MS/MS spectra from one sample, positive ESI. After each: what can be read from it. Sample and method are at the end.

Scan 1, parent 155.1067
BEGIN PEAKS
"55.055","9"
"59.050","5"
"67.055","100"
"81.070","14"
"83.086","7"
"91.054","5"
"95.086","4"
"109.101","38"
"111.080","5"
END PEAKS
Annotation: Ion formula C9H15O2+; adduct and structure open. (p = 1.00). Elutes at 9.8 min.
Assigned peaks: m/z 55.055 C4H7+; m/z 59.050 C3H7O+; m/z 67.055 C5H7+; m/z 81.070 C6H9+; m/z 83.086 C6H11+; m/z 91.054 C7H7+; m/z 109.101 C8H13+; m/z 111.080 C7H11O+

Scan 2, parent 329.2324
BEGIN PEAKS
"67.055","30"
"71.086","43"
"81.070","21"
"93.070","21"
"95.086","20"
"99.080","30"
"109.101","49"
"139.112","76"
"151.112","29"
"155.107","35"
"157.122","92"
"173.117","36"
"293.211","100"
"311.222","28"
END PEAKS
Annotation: Ion formula C18H33O5+; adduct and structure open. (p = 1.00). Elutes at 9.8 min.
Assigned peaks: m/z 67.055 C5H7+; m/z 71.086 C5H11+; m/z 81.070 C6H9+; m/z 93.070 C7H9+; m/z 95.086 C7H11+; m/z 99.080 C6H11O+; m/z 109.101 C8H13+; m/z 139.112 C9H15O+; m/z 151.112 C10H15O+; m/z 155.107 C9H15O2+; m/z 157.122 C9H17O2+; m/z 173.117 C9H17O3+; m/z 293.211 C18H29O3+; m/z 311.222 C18H31O4+

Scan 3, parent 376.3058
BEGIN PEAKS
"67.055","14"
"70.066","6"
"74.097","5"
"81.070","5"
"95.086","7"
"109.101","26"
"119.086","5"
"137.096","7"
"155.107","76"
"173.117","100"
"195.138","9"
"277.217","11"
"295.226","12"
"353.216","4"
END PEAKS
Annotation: Likely formula C20H38O5 ([M+NH4]+, ion C20H42NO5+). Likely class: Fatty Acyls. (p = 0.95). Elutes at 9.7 min.
Assigned peaks: m/z 67.055 C5H7+; m/z 81.070 C6H9+; m/z 95.086 C7H11+; m/z 109.101 C8H13+; m/z 119.086 C9H11+; m/z 137.096 C9H13O+; m/z 155.107 C9H15O2+; m/z 173.117 C9H17O3+; m/z 195.138 C12H19O2+; m/z 277.217 C18H29O2+; m/z 295.226 C18H31O3+

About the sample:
Source: Bacteroides thetaiotaomicron
Mass spectrometer: Q Exactive
Preparation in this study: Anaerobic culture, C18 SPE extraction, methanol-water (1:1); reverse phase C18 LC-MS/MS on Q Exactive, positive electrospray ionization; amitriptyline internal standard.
Extract: C18 SPE, methanol-water (1:1)
Medium: PSB
Treatment: Tomato extract
Time: 72 h
Method: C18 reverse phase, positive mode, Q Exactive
Strain: VPI-5482
Title: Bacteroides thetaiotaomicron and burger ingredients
